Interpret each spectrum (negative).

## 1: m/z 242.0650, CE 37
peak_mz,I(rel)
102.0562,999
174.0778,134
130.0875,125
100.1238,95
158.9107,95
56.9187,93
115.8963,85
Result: Unassigned. Eluted at 138 s.

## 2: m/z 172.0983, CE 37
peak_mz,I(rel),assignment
85.0297,999,C4H5O2- (C4H9NO lost)
172.0983,784,precursor
84.0819,318,C5H10N- (C3H4O3 lost)
86.0615,141,C4H8NO- (C4H6O2 lost)
57.0346,66,C3H5O- (C5H9NO2 lost)
130.0875,37,
110.8922,29,
53.9489,23,
Result: Likely formula C8H15NO3 ([M-H]-, ion C8H14NO3-). Eluted at 79 s.
Candidates for C8H15NO3 [M-H]-, with the chance of each: 33% CC(C)(C(=O)O)N1CCOCC1; 67% other

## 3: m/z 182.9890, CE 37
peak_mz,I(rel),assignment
112.9858,999,C2F3O2- (CHF3 lost)
68.9958,581,CF3- (C2HF3O2 lost)
114.9908,90,
141.9725,70,
58.0396,65,
Result: Composition C3HF6O2-; not identified further. Likely class: Organooxygen compounds. Eluted at 181 s.

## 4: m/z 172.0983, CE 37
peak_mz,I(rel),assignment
85.0295,999,C4H5O2- (C4H9NO lost)
172.0984,890,precursor
84.0819,380,C5H10N- (C3H4O3 lost)
57.0344,75,C3H5O- (C5H9NO2 lost)
Result: Likely formula C8H15NO3 ([M-H]-, ion C8H14NO3-). Eluted at 205 s.
Candidates for C8H15NO3 [M-H]-, with the chance of each: 33% CC(C)(C(=O)O)N1CCOCC1; 67% other

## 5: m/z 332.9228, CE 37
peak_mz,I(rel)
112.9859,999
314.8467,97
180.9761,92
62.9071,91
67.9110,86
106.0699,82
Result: No annotation. Eluted at 114 s.

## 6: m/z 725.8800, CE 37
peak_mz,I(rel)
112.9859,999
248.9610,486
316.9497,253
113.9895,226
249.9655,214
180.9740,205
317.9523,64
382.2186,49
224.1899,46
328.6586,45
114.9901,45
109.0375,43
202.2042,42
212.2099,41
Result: No confident match or formula. Eluted at 194 s.

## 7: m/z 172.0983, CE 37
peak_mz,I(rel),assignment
102.0562,999,C4H8NO2- (C4H6O lost)
116.0726,27,
96.9676,23,
122.1425,22,
Result: Likely formula C8H15NO3 ([M-H]-, ion C8H14NO3-). Eluted at 137 s.

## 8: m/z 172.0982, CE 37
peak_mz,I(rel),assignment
102.0563,999,C4H8NO2- (C4H6O lost)
75.0089,39,
142.8661,36,
100.8699,31,
Result: Likely formula C8H15NO3 ([M-H]-, ion C8H14NO3-). Eluted at 187 s.

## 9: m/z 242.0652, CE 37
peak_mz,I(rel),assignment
102.0563,999,C4H8NO2- (C4H5NaO4 lost)
174.0781,399,C7H12NO4- (CHNaO2 lost)
170.0445,359,C5H9NNaO4- (C3H4O2 lost)
72.9277,86,
71.0158,73,
Result: Likely formula C7H13NO4 ([M-H+HCOONa]-, ion C8H13NNaO6-). Likely class: Carboxylic acids and derivatives. Another ion of the same compound would help confirm this. Eluted at 62 s.

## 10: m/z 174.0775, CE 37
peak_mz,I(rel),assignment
102.0563,999,C4H8NO2- (C3H4O2 lost)
75.0090,41,C2H3O3- (C5H9NO lost)
116.0720,24,
174.0784,20,precursor
Result: Likely formula C7H13NO4 ([M-H]-, ion C7H12NO4-). Likely class: Carboxylic acids and derivatives. Eluted at 79 s.

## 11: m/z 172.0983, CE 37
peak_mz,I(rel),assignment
172.0984,999,precursor
85.0297,933,C4H5O2- (C4H9NO lost)
84.0821,129,C5H10N- (C3H4O3 lost)
86.0612,81,C4H8NO- (C4H6O2 lost)
57.0344,59,C3H5O- (C5H9NO2 lost)
99.0342,48,
Result: Likely formula C8H15NO3 ([M-H]-, ion C8H14NO3-). Eluted at 180 s.
Candidates for C8H15NO3 [M-H]-, with the chance of each: 33% CC(C)(C(=O)O)N1CCOCC1; 67% other

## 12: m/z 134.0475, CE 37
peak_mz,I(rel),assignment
134.0476,999,precursor
107.0366,250,C4H3N4- (HCN lost)
92.0258,48,C4H2N3- (CH2N2 lost)
124.0414,38,
63.8997,34,
Result: Composition C5H4N5-; not identified further. Eluted at 212 s.

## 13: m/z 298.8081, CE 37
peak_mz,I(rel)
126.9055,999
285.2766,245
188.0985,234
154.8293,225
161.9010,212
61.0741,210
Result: Unassigned. Eluted at 72 s.

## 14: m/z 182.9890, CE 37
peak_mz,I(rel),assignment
112.9859,999,C2F3O2- (CHF3 lost)
68.9959,614,CF3- (C2HF3O2 lost)
114.9902,65,
105.0651,62,
140.8267,55,
57.0101,52,
Result: Composition C3HF6O2-; not identified further. Eluted at 156 s.

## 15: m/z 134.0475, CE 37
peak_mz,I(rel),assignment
134.0477,999,precursor
107.0366,297,C4H3N4- (HCN lost)
92.0256,79,C4H2N3- (CH2N2 lost)
57.0048,31,
Result: Likely formula C5H5N5 ([M-H]-, ion C5H4N5-). Eluted at 236 s.
Candidates for C5H5N5 [M-H]-, with the chance of each: 16% Adenine, Nc1nc[nH]c2ncnc1-2; 6% 2-Aminopurine, Nc1ncc2[nH]cnc2n1; 78% other

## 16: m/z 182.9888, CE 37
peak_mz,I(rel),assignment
112.9858,999,C2F3O2- (CHF3 lost)
68.9959,659,CF3- (C2HF3O2 lost)
114.9901,151,
106.9333,91,
80.9510,88,
103.9826,82,
59.0353,76,
Result: Composition C3HF6O2-; not identified further. Eluted at 236 s.

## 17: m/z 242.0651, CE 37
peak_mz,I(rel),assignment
102.0561,999,C4H8NO2- (C4H5NaO4 lost)
170.0444,456,C5H9NNaO4- (C3H4O2 lost)
174.0782,188,C7H12NO4- (CHNaO2 lost)
78.9592,166,
127.0879,147,
124.9308,132,
182.2338,130,
75.0115,112,
57.0142,110,
52.0075,105,
Result: Likely formula C7H13NO4 ([M-H+HCOONa]-, ion C8H13NNaO6-). Likely class: Carboxylic acids and derivatives. Another ion of the same compound would help confirm this. Eluted at 163 s.

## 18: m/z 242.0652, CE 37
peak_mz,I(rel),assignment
102.0563,999,C4H8NO2- (C4H5NaO4 lost)
174.0779,215,C7H12NO4- (CHNaO2 lost)
170.0435,188,C5H9NNaO4- (C3H4O2 lost)
54.9977,97,
110.8975,89,
79.9323,89,
Result: Likely formula C7H13NO4 ([M-H+HCOONa]-, ion C8H13NNaO6-). Another ion of the same compound would help confirm this. Eluted at 87 s.

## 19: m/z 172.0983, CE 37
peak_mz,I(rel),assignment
85.0297,999,C4H5O2- (C4H9NO lost)
172.0984,993,precursor
84.0819,321,C5H10N- (C3H4O3 lost)
86.0615,175,C4H8NO- (C4H6O2 lost)
57.0345,57,C3H5O- (C5H9NO2 lost)
128.0725,34,
111.0825,31,
119.9086,29,
97.0429,29,
143.0749,28,
129.0892,28,
73.9592,27,
72.9709,27,
Result: Likely formula C8H15NO3 ([M-H]-, ion C8H14NO3-). Eluted at 54 s.
Candidates for C8H15NO3 [M-H]-, with the chance of each: 33% CC(C)(C(=O)O)N1CCOCC1; 67% other

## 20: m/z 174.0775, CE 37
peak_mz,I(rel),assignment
102.0563,999,C4H8NO2- (C3H4O2 lost)
75.0088,44,C2H3O3- (C5H9NO lost)
116.0721,33,
174.0774,23,precursor
Result: Likely formula C7H13NO4 ([M-H]-, ion C7H12NO4-). Eluted at 54 s.

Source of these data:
Species: Mus musculus
Acquired on: Thermo Q Exactive Plus Orbitrap
Preparation in this study: Hepatocytes extracted on dry ice with 80:20 methanol:water, dried, reconstituted in acetonitrile:methanol:water; mixed mode HILICpak VT50 2D column, Q Exactive Plus, negative ESI, full MS 65-975 m/z.
Sample: time: 60 min after glutamine; genotype: wild type; material: primary hepatocytes; treatment: 5 mM glutamine resupply after glutamine-free medium; chromatography: Other; HILICpak VT50 2D column (150 mm x 2.0 mm, 5 µm particle size, Shodex, Japan)
Data set: GLS2KO vs WT mouse hepatocytes
